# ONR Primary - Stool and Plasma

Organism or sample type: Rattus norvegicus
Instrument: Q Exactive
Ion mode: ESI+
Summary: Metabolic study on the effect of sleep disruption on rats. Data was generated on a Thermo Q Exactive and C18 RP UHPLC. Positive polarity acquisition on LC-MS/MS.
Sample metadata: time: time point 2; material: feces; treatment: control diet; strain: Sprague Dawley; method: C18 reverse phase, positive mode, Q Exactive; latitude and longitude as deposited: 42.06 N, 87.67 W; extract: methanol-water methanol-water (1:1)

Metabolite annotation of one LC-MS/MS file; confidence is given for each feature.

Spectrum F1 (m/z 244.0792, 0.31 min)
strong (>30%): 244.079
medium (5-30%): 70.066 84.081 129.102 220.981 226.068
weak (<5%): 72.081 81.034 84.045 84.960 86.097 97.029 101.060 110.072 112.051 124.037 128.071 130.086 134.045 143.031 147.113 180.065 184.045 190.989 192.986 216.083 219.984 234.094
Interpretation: C8H15NNaO6+; most likely C8H15NO6 as [M+Na]+. No structure assigned. Likely class: Organooxygen compounds.
Structure candidates for C8H15NO6 [M+Na]+, most likely first: CN(C=O)C1C(O)OC(CO)C(O)C1O: 0.23 | N-acetylglucosamine, CC(=O)NC1C(O)OC(CO)C(O)C1O: 0.08 | N-Acetyl-D-Mannosamine, CC(=O)NC(C=O)C(O)C(O)C(O)CO: 0.04 | other: 0.65
Peak formulas, by exact mass: m/z 244.079 precursor | m/z 226.068 C8H13NNaO5+ | m/z 143.031 C4H8NaO4+ | m/z 134.045 C4H8NO4+ | m/z 130.086 C6H12NO2+ | m/z 128.071 C6H10NO2+ | m/z 124.037 C4H7NNaO2+ | m/z 101.060 C5H9O2+ | m/z 97.029 C5H5O2+ | m/z 86.097 C5H12N+ | m/z 84.081 C5H10N+ | m/z 84.045 C4H6NO+ | m/z 81.034 C5H5O+ | m/z 72.081 C4H10N+ | m/z 70.066 C4H8N+

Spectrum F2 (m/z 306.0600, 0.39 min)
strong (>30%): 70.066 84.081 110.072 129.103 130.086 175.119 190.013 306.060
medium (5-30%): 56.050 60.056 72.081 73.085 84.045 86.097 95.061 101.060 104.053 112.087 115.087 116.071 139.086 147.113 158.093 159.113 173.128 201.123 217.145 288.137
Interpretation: C10H13KN5O4+; most likely C10H13N5O4 as [M+K]+. No structure assigned. This ion alone may not settle the call.
Peak formulas, by exact mass: m/z 306.060 precursor | m/z 190.013 C5H5KN5O+ | m/z 158.093 C6H12N3O2+ | m/z 139.086 C7H11N2O+ | m/z 130.086 C6H12NO2+ | m/z 116.071 C5H10NO2+ | m/z 115.087 C5H11N2O+ | m/z 112.087 C5H10N3+ | m/z 110.072 C5H8N3+ | m/z 101.060 C5H9O2+ | m/z 95.061 C5H7N2+ | m/z 84.081 C5H10N+ | m/z 84.045 C4H6NO+ | m/z 72.081 C4H10N+ | m/z 70.066 C4H8N+ | m/z 56.050 C3H6N+

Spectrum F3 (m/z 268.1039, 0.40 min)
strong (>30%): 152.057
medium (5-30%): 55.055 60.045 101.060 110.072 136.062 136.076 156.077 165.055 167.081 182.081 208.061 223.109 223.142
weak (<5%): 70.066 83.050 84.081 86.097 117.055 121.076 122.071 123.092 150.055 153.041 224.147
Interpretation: C10H14N5O4+; most likely C10H13N5O4 as [M+H]+. No structure assigned.
Structure candidates for C10H13N5O4 [M+H]+, most likely first: 2'-Deoxyguanosine, N=c1nc(O)c2ncn(C3CC(O)C(CO)O3)c2[nH]1: 0.48 | Nc1nc(=O)c2ncn(C3OC(CO)CC3O)c2[nH]1: 0.04 | O=c1[nH]c(NC2CC(O)C(CO)O2)nc2nc[nH]c12: 0.03 | other: 0.45
Peak formulas, by exact mass: m/z 167.081 C8H11N2O2+ | m/z 156.077 C6H10N3O2+ | m/z 152.057 C5H6N5O+ | m/z 136.076 C8H10NO+ | m/z 136.062 C5H6N5+ | m/z 123.092 C7H11N2+ | m/z 122.071 C6H8N3+ | m/z 117.055 C5H9O3+ | m/z 110.072 C5H8N3+ | m/z 101.060 C5H9O2+ | m/z 84.081 C5H10N+ | m/z 60.045 C2H6NO+ | m/z 55.055 C4H7+

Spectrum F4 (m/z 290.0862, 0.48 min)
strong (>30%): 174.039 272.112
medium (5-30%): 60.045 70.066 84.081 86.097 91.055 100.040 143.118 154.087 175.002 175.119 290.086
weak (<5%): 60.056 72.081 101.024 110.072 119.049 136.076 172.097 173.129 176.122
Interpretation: C10H13N5NaO4+; most likely C10H13N5O4 as [M+Na]+. No structure assigned.
Structure candidates for C10H13N5O4 [M+Na]+, most likely first: 2'-Deoxyguanosine, N=c1nc(O)c2ncn(C3CC(O)C(CO)O3)c2[nH]1: 0.15 | Nc1nc(=O)c2ncn(C3OC(CO)CC3O)c2[nH]1: 0.04 | other: 0.81
Peak formulas, by exact mass: m/z 290.086 precursor | m/z 174.039 C5H5N5NaO+ | m/z 154.087 C8H12NO2+ | m/z 136.076 C8H10NO+ | m/z 101.024 C4H5O3+ | m/z 100.040 C4H6NO2+ | m/z 91.055 C7H7+ | m/z 84.081 C5H10N+ | m/z 72.081 C4H10N+ | m/z 70.066 C4H8N+ | m/z 60.045 C2H6NO+

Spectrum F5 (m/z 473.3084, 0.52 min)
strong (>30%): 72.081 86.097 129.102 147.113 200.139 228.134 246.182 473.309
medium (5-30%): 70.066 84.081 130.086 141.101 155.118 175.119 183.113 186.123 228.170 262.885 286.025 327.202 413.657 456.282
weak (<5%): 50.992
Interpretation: C21H41N6O6+; most likely C21H40N6O6 as [M+H]+. No structure assigned. Likely class: Polypeptides.
Structure candidates for C21H40N6O6 [M+H]+, most likely first: CC(C)CC(NC(=O)C(N)CC(N)=O)C(=O)NC(C(=O)NC(CCCCN)C(=O)O)C(C)C (in silico): 0.17 | CCC(C)C(NC(=O)C(N)CC(N)=O)C(=O)NC(C(=O)NC(CCCCN)C(=O)O)C(C)C (in silico): 0.05 | other: 0.78
Peak formulas, by exact mass: m/z 473.309 precursor | m/z 456.282 C21H38N5O6+ | m/z 327.202 C15H27N4O4+ | m/z 246.182 C11H24N3O3+ | m/z 228.134 C10H18N3O3+ | m/z 200.139 C9H18N3O2+ | m/z 183.113 C9H15N2O2+ | m/z 175.119 C6H15N4O2+ | m/z 155.118 C8H15N2O+ | m/z 147.113 C6H15N2O2+ | m/z 130.086 C6H12NO2+ | m/z 129.102 C6H13N2O+ | m/z 86.097 C5H12N+ | m/z 84.081 C5H10N+ | m/z 72.081 C4H10N+ | m/z 70.066 C4H8N+

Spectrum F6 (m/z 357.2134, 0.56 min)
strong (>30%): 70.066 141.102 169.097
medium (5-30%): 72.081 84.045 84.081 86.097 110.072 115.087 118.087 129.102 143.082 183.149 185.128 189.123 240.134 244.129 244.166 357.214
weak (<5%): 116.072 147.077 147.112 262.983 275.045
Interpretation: C16H29N4O5+; most likely C16H28N4O5 as [M+H]+. No structure assigned. Likely class: Polypeptides.
Structure candidates for C16H28N4O5 [M+H]+, most likely first: CC(NC(=O)C(C)NC(=O)C1CCCN1)C(=O)NC(C(=O)O)C(C)C (in silico): 0.22 | other: 0.78
Peak formulas, by exact mass: m/z 357.214 precursor | m/z 244.166 C11H22N3O3+ | m/z 244.129 C10H18N3O4+ | m/z 240.134 C11H18N3O3+ | m/z 189.123 C8H17N2O3+ | m/z 185.128 C9H17N2O2+ | m/z 183.149 C10H19N2O+ | m/z 169.097 C8H13N2O2+ | m/z 147.077 C5H11N2O3+ | m/z 143.082 C6H11N2O2+ | m/z 141.102 C7H13N2O+ | m/z 129.102 C6H13N2O+ | m/z 118.087 C5H12NO2+ | m/z 115.087 C5H11N2O+ | m/z 110.072 C5H8N3+ | m/z 86.097 C5H12N+ | m/z 84.081 C5H10N+ | m/z 84.045 C4H6NO+ | m/z 72.081 C4H10N+ | m/z 70.066 C4H8N+

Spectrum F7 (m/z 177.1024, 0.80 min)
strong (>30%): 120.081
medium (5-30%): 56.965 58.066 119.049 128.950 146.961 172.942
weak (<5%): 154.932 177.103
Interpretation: Ion formula C10H13N2O+; adduct and structure open. May be an in-source fragment.
Peak formulas, by exact mass: m/z 177.103 precursor | m/z 120.081 C8H10N+ | m/z 119.049 C8H7O+ | m/z 58.066 C3H8N+

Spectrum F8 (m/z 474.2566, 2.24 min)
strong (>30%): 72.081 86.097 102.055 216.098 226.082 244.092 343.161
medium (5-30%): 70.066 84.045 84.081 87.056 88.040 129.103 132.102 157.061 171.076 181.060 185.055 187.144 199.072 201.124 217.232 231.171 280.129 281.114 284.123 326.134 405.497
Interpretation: C20H36N5O8+; most likely C20H35N5O8 as [M+H]+. No structure assigned.
Peak formulas, by exact mass: m/z 343.161 C14H23N4O6+ | m/z 326.134 C14H20N3O6+ | m/z 281.114 C13H17N2O5+ | m/z 280.129 C13H18N3O4+ | m/z 244.092 C9H14N3O5+ | m/z 231.171 C11H23N2O3+ | m/z 226.082 C9H12N3O4+ | m/z 216.098 C8H14N3O4+ | m/z 201.124 C9H17N2O3+ | m/z 199.072 C8H11N2O4+ | m/z 187.144 C9H19N2O2+ | m/z 185.055 C7H9N2O4+ | m/z 181.060 C8H9N2O3+ | m/z 171.076 C5H9N5O2+• | m/z 157.061 C6H9N2O3+ | m/z 132.102 C6H14NO2+ | m/z 129.103 C6H13N2O+ | m/z 102.055 C4H8NO2+ | m/z 88.040 C3H6NO2+ | m/z 87.056 C3H7N2O+ | m/z 86.097 C5H12N+ | m/z 84.081 C5H10N+ | m/z 84.045 C4H6NO+ | m/z 72.081 C4H10N+ | m/z 70.066 C4H8N+

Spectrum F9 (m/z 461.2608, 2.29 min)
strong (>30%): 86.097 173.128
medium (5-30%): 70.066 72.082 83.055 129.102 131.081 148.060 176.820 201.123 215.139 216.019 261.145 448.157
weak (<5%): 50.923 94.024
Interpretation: C20H37N4O8+; most likely C20H36N4O8 as [M+H]+. No structure assigned. Likely class: Polypeptides.
Peak formulas, by exact mass: m/z 261.145 C11H21N2O5+ | m/z 215.139 C10H19N2O3+ | m/z 201.123 C9H17N2O3+ | m/z 173.128 C8H17N2O2+ | m/z 148.060 C5H10NO4+ | m/z 131.081 C5H11N2O2+ | m/z 129.102 C6H13N2O+ | m/z 86.097 C5H12N+ | m/z 72.082 C4H10N+ | m/z 70.066 C4H8N+

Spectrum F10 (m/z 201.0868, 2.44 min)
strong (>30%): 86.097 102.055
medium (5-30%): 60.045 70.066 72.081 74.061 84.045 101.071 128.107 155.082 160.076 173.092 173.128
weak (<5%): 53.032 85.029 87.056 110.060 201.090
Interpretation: Ion formula C8H13N2O4+; adduct and structure open. Likely class: Carboxylic acids and derivatives.
Peak formulas, by exact mass: m/z 173.092 C7H13N2O3+ | m/z 155.082 C7H11N2O2+ | m/z 110.060 C6H8NO+ | m/z 102.055 C4H8NO2+ | m/z 101.071 C4H9N2O+ | m/z 87.056 C3H7N2O+ | m/z 86.097 C5H12N+ | m/z 85.029 C4H5O2+ | m/z 84.045 C4H6NO+ | m/z 74.061 C3H8NO+ | m/z 72.081 C4H10N+ | m/z 70.066 C4H8N+ | m/z 60.045 C2H6NO+

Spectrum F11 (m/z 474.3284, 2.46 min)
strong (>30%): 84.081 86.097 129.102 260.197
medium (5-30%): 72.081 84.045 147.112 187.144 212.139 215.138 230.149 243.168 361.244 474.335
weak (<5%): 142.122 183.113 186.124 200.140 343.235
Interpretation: C22H44N5O6+; most likely C22H43N5O6 as [M+H]+. No structure assigned. Likely class: Polypeptides.
Peak formulas, by exact mass: m/z 474.335 precursor | m/z 361.244 C16H33N4O5+ | m/z 343.235 C16H31N4O4+ | m/z 260.197 C12H26N3O3+ | m/z 187.144 C9H19N2O2+ | m/z 186.124 C8H16N3O2+ | m/z 183.113 C9H15N2O2+ | m/z 147.112 C6H15N2O2+ | m/z 129.102 C6H13N2O+ | m/z 86.097 C5H12N+ | m/z 84.081 C5H10N+ | m/z 84.045 C4H6NO+ | m/z 72.081 C4H10N+

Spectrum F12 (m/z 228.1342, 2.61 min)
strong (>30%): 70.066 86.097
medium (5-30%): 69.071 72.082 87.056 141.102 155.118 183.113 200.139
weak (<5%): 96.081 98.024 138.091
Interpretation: Best ion formula, uncertain: C10H18N3O3+. This ion alone may not settle the call.
Peak formulas, by exact mass: m/z 200.139 C9H18N3O2+ | m/z 183.113 C9H15N2O2+ | m/z 155.118 C8H15N2O+ | m/z 141.102 C7H13N2O+ | m/z 98.024 C4H4NO2+ | m/z 87.056 C3H7N2O+ | m/z 86.097 C5H12N+ | m/z 72.082 C4H10N+ | m/z 70.066 C4H8N+ | m/z 69.071 C5H9+
